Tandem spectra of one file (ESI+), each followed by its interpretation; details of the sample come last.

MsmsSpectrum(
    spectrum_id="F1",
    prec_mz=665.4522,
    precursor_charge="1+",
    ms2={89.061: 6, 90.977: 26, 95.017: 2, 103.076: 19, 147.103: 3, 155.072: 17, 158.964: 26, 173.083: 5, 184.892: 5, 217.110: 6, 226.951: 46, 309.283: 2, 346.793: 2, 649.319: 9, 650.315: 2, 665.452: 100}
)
No confident match or formula. RT 650 s.

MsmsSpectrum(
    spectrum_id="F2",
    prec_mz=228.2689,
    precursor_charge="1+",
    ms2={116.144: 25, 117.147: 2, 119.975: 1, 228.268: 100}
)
The ion is C15H34N+. Likely class: Organonitrogen compounds. RT 651 s.

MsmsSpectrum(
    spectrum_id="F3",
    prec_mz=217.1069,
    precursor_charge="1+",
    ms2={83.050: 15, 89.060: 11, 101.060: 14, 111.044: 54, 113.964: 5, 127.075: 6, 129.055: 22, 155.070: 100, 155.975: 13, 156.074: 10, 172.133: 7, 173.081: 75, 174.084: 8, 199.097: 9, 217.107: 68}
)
Fragment formulas: 129.055 C6H9O3+, 111.044 C6H7O2+. The ion is C10H17O5+. RT 663 s.

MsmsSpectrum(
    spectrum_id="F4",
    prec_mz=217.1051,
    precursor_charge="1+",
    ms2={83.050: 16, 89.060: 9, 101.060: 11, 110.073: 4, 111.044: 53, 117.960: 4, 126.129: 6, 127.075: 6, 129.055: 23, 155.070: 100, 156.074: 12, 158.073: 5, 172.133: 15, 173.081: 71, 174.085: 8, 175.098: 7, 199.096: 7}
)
Main product ions: 129.055 C6H9O3+, 111.044 C6H7O2+. The ion is C10H17O5+. RT 652 s.

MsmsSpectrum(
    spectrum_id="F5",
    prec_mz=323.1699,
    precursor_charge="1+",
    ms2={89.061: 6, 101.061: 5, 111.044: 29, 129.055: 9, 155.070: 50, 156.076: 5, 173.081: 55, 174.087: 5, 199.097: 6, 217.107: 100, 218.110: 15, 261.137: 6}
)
Assigned ions: 217.107 C10H17O5+, 129.055 C6H9O3+, 111.044 C6H7O2+, 101.061 C5H9O2+, 89.061 C4H9O2+. The ion is C14H27O8+. Likely class: Fatty Acyls. RT 662 s.

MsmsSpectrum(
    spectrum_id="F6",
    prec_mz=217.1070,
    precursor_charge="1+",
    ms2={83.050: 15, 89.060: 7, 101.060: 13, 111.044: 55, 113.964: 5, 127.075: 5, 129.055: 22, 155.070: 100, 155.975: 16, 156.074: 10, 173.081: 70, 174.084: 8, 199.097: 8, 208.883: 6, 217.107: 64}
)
Assigned ions: 129.055 C6H9O3+, 111.044 C6H7O2+, 101.060 C5H9O2+, 83.050 C5H7O+. The ion is C10H17O5+. RT 669 s.

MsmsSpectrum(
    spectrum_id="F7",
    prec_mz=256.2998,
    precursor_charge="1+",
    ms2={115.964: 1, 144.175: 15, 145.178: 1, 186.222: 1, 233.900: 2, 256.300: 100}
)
Fragment formulas: 186.222 C12H28N+, 144.175 C9H22N+. The ion is C17H38N+. Likely class: Organonitrogen compounds. RT 652 s.

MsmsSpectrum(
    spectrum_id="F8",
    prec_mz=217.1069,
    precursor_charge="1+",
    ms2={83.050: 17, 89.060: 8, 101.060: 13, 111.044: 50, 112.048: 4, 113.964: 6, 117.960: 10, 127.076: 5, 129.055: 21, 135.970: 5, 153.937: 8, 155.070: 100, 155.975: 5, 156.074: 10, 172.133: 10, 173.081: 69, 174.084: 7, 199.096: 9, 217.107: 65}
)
Assigned ions: 129.055 C6H9O3+, 111.044 C6H7O2+. The ion is C10H17O5+. RT 657 s.

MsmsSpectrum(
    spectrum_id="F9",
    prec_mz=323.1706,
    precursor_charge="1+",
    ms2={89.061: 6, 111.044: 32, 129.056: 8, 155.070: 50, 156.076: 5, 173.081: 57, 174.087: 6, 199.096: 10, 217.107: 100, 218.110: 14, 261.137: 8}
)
Peaks explained: 261.137 C12H21O6+, 217.107 C10H17O5+, 129.056 C6H9O3+, 111.044 C6H7O2+. The ion is C14H27O8+. RT 674 s.

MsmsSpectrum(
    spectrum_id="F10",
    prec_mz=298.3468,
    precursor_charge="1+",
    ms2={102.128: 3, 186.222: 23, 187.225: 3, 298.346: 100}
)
Fragments: 186.222 C12H28N+, 102.128 C6H16N+. The ion is C20H44N+. Likely class: Organonitrogen compounds. RT 647 s.

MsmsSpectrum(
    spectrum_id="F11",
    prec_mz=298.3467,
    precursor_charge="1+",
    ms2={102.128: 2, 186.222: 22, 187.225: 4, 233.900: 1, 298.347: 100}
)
Main product ions: 186.222 C12H28N+, 102.128 C6H16N+. The ion is C20H44N+. RT 652 s.

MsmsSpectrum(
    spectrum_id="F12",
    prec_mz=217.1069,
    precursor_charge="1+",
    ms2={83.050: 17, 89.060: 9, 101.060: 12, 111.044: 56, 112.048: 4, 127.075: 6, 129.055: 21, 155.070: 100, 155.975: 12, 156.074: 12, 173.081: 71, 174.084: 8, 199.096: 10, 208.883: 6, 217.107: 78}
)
Peaks explained: 199.096 C10H15O4+, 129.055 C6H9O3+, 111.044 C6H7O2+, 101.060 C5H9O2+, 89.060 C4H9O2+, 83.050 C5H7O+. The ion is C10H17O5+. RT 675 s.

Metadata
Species: Homo sapiens
MS platform: Q Exactive
Study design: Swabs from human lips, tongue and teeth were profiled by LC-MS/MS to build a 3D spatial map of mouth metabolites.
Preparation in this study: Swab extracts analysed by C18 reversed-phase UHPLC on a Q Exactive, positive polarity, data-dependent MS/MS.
Material: mouth swab
Method: C18 RP-UHPLC, Q Exactive, positive mode
Data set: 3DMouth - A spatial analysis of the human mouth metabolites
